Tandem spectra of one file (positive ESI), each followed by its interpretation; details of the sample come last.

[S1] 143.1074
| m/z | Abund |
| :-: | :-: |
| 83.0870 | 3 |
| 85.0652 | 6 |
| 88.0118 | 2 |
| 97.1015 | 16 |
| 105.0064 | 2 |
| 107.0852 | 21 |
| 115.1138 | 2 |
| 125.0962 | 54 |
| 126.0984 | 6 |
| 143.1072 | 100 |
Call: Ion C8H15O2+, likely [M+H]+ of C8H14O2; structure open. Retention time: 80 s.
Structure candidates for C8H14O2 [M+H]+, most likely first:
  gamma-Octanolactone, CCCCC1CCC(=O)O1: 10%
  3,6-Octanedione, CCC(=O)CCC(=O)CC: 4%
  6-methylheptane-2,5-dione, CC(=O)CCC(=O)C(C)C: 4%
  3-methylheptane-2,6-dione, CC(=O)CCC(C)C(C)=O: 3%
  2,5-Octanedione, CCCC(=O)CCC(C)=O: 3%
  something else: 76%
Annotated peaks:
  m/z 143.1072 precursor
  m/z 125.0962 C8H13O+
  m/z 107.0852 C8H11+
  m/z 97.1015 C7H13+
  m/z 85.0652 C5H9O+

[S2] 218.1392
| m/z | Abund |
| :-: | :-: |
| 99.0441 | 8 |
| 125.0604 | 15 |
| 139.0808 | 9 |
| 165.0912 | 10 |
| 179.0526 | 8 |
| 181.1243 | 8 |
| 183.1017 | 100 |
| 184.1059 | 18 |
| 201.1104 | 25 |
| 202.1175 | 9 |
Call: Composition C10H20NO4+; not identified further. Retention time: 112 s.
Annotated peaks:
  m/z 183.1017 C10H15O3+
  m/z 165.0912 C10H13O2+
  m/z 125.0604 C7H9O2+
  m/z 99.0441 C5H7O2+

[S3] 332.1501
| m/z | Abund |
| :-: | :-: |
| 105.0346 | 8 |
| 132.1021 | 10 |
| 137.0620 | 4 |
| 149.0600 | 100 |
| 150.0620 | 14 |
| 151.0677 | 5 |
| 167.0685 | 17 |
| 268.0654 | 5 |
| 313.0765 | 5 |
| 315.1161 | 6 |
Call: Composition C18H22NO5+; not identified further. Retention time: 125 s.
Structure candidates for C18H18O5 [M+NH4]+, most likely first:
  Diethylene glycol dibenzoate, O=C(OCCOCCOC(=O)c1ccccc1)c1ccccc1: 13%
  something else: 87%
Annotated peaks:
  m/z 149.0600 C9H9O2+
  m/z 132.1021 C6H14NO2+

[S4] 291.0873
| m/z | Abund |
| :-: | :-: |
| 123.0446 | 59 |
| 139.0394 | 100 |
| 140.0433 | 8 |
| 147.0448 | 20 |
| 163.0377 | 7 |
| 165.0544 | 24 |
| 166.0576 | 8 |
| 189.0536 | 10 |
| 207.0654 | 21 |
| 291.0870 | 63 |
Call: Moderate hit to epicatechin, c12cc(O)cc(O)c1CC(O)C(c1ccc(O)c(O)c1)O2; C15H14O6 as [M+H]+. The formula is firmer than the structure. Ambiguous: 3`,4,4`,5,7-Pentahydroxyflavan (Oc1cc(O)c2c(c1)OC(c1ccc(O)c(O)c1)CC2O) fits too. Retention time: 126 s.
Annotated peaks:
  m/z 291.0870 precursor
  m/z 207.0654 C11H11O4+
  m/z 189.0536 C11H9O3+
  m/z 165.0544 C9H9O3+
  m/z 147.0448 C9H7O2+
  m/z 139.0394 C7H7O3+
  m/z 123.0446 C7H7O2+

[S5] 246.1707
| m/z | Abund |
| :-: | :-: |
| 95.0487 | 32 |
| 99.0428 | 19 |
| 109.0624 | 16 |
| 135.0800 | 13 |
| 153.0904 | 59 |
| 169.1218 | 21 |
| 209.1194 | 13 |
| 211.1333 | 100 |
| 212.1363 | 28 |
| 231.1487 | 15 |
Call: Composition C12H24NO4+; not identified further. Retention time: 133 s.
Annotated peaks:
  m/z 211.1333 C12H19O3+
  m/z 169.1218 C10H17O2+
  m/z 153.0904 C9H13O2+
  m/z 135.0800 C9H11O+
  m/z 95.0487 C6H7O+

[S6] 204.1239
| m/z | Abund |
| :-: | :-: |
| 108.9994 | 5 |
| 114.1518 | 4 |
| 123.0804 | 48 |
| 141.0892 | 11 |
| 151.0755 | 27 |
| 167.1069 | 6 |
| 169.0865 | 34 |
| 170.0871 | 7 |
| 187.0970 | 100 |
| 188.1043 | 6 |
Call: Ion C9H18NO4+, likely [M+NH4]+ of C9H14O4; structure open. Retention time: 136 s.
Annotated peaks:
  m/z 187.0970 C9H15O4+
  m/z 169.0865 C9H13O3+
  m/z 151.0755 C9H11O2+
  m/z 123.0804 C8H11O+

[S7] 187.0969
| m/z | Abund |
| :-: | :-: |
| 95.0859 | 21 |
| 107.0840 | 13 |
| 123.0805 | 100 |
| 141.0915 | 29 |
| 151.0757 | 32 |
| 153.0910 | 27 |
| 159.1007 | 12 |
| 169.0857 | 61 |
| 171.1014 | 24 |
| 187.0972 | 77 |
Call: Composition C9H15O4+; not identified further. Retention time: 145 s.
Annotated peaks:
  m/z 187.0972 precursor
  m/z 169.0857 C9H13O3+
  m/z 159.1007 C8H15O3+
  m/z 151.0757 C9H11O2+
  m/z 141.0915 C8H13O2+
  m/z 123.0805 C8H11O+
  m/z 95.0859 C7H11+

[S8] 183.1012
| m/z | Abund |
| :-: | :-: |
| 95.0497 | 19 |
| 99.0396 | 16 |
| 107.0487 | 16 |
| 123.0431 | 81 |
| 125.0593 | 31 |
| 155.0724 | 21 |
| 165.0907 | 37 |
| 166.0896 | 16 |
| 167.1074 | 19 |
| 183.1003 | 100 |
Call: Composition C10H15O3+; not identified further. Retention time: 152 s.
Structure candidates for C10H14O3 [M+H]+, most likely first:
  Ramulosin, CC1CC2CCCC(O)=C2C(=O)O1: 13%
  Xylariolide D, CCCC(O)c1ccc(=O)oc1C: 3%
  something else: 84%
Annotated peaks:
  m/z 183.1003 precursor
  m/z 165.0907 C10H13O2+
  m/z 125.0593 C7H9O2+
  m/z 123.0431 C7H7O2+
  m/z 107.0487 C7H7O+
  m/z 95.0497 C6H7O+

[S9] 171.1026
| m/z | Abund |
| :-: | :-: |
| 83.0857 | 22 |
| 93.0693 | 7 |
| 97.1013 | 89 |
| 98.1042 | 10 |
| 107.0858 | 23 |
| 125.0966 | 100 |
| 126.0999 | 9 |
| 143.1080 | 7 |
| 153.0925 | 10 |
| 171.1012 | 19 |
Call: Composition C9H15O3+; not identified further. Retention time: 188 s.
Annotated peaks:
  m/z 171.1012 precursor
  m/z 125.0966 C8H13O+
  m/z 107.0858 C8H11+
  m/z 97.1013 C7H13+
  m/z 93.0693 C7H9+
  m/z 83.0857 C6H11+

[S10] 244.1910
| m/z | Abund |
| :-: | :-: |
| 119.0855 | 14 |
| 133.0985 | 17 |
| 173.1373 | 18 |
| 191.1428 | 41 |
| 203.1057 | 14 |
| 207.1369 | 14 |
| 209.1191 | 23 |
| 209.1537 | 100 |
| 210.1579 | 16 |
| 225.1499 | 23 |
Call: Composition C13H26NO3+; not identified further. Retention time: 208 s.
Annotated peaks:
  m/z 209.1537 C13H21O2+
  m/z 191.1428 C13H19O+
  m/z 119.0855 C9H11+

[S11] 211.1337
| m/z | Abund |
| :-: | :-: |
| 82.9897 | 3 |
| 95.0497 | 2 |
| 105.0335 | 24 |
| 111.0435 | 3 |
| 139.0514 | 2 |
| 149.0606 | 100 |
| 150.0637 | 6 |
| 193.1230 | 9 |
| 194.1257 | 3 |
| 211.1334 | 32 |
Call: Ion C12H19O3+, likely [M+H]+ of C12H18O3; structure open. Retention time: 271 s.
Annotated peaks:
  m/z 211.1334 precursor
  m/z 193.1230 C12H17O2+
  m/z 149.0606 C9H9O2+
  m/z 105.0335 C7H5O+

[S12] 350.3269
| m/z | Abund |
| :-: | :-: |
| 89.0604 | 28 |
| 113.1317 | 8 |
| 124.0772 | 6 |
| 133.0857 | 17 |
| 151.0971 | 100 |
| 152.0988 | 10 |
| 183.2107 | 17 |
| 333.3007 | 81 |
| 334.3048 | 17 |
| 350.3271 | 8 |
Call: Ion C19H44NO4+, likely [M+NH4]+ of C19H40O4; structure open. Retention time: 417 s.
Structure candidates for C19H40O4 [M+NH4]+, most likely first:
  2-[2-(2-tridecoxyethoxy)ethoxy]ethanol, CCCCCCCCCCCCCOCCOCCOCCO: 50%
  something else: 50%
Annotated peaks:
  m/z 350.3271 precursor
  m/z 333.3007 C19H41O4+
  m/z 183.2107 C13H27+
  m/z 151.0971 C6H15O4+
  m/z 113.1317 C8H17+

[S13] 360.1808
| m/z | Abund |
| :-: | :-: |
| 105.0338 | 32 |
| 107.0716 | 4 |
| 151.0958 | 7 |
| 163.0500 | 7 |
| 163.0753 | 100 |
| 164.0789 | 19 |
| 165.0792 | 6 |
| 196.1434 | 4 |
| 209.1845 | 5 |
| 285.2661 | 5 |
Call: Composition C20H26NO5+; not identified further. Retention time: 440 s.
Annotated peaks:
  m/z 163.0753 C10H11O2+
  m/z 151.0958 C6H15O4+
  m/z 105.0338 C7H5O+

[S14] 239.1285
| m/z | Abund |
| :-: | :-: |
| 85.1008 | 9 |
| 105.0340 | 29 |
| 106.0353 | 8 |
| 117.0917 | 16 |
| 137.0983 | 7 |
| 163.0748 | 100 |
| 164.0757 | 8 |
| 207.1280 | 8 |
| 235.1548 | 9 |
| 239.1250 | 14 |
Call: Ion C13H19O4+, likely [M+H]+ of C13H18O4; structure open. Retention time: 441 s.
Structure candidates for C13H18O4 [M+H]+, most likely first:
  1-(2-hydroxypropoxy)propan-2-yl benzoate, CC(O)COCC(C)OC(=O)c1ccccc1: 30%
  3-(3-hydroxypropoxy)propyl benzoate, O=C(OCCCOCCCO)c1ccccc1: 12%
  2-(2-hydroxypropoxy)propyl benzoate, CC(O)COC(C)COC(=O)c1ccccc1: 6%
  1-(1-hydroxypropan-2-yloxy)propan-2-yl benzoate, CC(CO)OCC(C)OC(=O)c1ccccc1: 6%
  2-(1-hydroxypropan-2-yloxy)propyl benzoate, CC(CO)OC(C)COC(=O)c1ccccc1: 3%
  something else: 43%
Annotated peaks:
  m/z 239.1250 precursor
  m/z 163.0748 C10H11O2+
  m/z 117.0917 C6H13O2+
  m/z 105.0340 C7H5O+
  m/z 85.1008 C6H13+

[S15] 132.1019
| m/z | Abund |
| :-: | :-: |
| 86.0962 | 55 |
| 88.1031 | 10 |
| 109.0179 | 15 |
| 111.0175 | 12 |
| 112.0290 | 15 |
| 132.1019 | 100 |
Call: Ion C6H14NO2+, likely [M+H]+ of C6H13NO2; structure open. Retention time: 509 s.
Structure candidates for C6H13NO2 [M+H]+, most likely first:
  Isoleucine, CCC(C)C(N)C(=O)O: 20%
  Leucine, CC(C)CC(N)C(=O)O: 5%
  something else: 75%
Annotated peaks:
  m/z 132.1019 precursor
  m/z 86.0962 C5H12N+

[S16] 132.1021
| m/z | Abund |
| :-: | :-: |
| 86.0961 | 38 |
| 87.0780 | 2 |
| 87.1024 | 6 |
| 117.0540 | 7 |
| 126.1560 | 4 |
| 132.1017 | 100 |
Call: Ion C6H14NO2+, likely [M+H]+ of C6H13NO2; structure open. Likely class: Carboxylic acids and derivatives. Retention time: 583 s.
Structure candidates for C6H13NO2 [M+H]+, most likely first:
  Leucine, CC(C)CC(N)C(=O)O: 26%
  Isoleucine, CCC(C)C(N)C(=O)O: 4%
  something else: 70%
Annotated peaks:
  m/z 132.1017 precursor
  m/z 86.0961 C5H12N+

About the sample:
Source: Homo sapiens
Instrument: maXis
Preparation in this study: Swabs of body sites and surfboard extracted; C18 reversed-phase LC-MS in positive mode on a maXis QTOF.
Material: surfboard surface swab
Method: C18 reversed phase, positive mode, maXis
Study: Surferbiome Ireland
Repository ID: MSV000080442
